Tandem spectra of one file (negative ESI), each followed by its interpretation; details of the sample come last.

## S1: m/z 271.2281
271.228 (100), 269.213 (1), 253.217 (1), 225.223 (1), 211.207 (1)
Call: Ion formula C16H31O3-; adduct and structure open. Class: Fatty Acyls. (p = 1.00). Collision energy 27.5.

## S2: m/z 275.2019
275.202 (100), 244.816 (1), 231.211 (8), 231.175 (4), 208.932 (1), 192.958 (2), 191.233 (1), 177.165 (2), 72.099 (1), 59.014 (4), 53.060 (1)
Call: Not annotated. Collision energy 27.5.

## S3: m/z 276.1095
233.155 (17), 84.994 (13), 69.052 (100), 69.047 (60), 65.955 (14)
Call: No confident match or formula. Collision energy 27.5.

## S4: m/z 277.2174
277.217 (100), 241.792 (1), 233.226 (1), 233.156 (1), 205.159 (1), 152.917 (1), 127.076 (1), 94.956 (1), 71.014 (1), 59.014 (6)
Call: Ion formula C18H29O2-; adduct and structure open. Class: Fatty Acyls. (p = 1.00). Collision energy 27.5.

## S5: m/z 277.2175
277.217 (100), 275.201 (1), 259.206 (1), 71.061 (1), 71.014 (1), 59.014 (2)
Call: Fragments: 71.014 C3H3O2-, 59.014 C2H3O2-. Ion formula C18H29O2-; adduct and structure open. (p = 1.00). Collision energy 27.5.

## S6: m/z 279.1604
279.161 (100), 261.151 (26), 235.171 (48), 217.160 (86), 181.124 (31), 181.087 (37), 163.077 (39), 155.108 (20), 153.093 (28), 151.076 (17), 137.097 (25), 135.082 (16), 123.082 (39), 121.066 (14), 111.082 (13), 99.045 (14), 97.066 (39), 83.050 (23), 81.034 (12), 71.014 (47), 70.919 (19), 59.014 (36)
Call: Assigned ions: 235.171 C15H23O2-, 217.160 C15H21O-, 163.077 C10H11O2-, 71.014 C3H3O2-. Ion formula C16H23O4-; adduct and structure open. (p = 1.00). Collision energy 27.5.

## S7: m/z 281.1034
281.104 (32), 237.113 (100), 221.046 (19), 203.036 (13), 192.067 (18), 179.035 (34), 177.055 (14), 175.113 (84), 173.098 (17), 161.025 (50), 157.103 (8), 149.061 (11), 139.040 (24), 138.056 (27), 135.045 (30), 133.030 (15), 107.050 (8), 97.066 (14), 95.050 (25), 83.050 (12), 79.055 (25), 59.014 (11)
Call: C14H17O6-; most likely C14H18O6 as [M-H]-. No structure assigned. (p = 0.95). Collision energy 27.5.

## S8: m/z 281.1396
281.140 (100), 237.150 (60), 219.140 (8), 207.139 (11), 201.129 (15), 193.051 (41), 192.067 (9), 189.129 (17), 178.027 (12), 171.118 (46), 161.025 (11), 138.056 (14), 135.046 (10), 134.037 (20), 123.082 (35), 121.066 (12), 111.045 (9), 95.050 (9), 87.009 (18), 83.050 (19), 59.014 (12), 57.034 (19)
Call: Assigned ions: 237.150 C14H21O3-, 193.051 C10H9O4-, 171.118 C13H15-. C15H21O5-; most likely C15H22O5 as [M-H]-. No structure assigned. Class: Prenol lipids. (p = 0.95). Collision energy 27.5.
Candidates for C15H22O5 [M-H]-, with the chance of each: CC(C=CC1(O)C2(C)COC1(C)CC(O)C2)=CC(=O)O, p=0.43; CC(C=CC1CC2(CO2)CC(CC(=O)O)O1)=CCCO, p=0.09; something else, p=0.48

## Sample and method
Study organism: Lygodium japonicum
Mass spectrometer: Q Exactive
Dataset: Reference metabolome of Lygodium japonicum, several tissues, redundant spectra removed
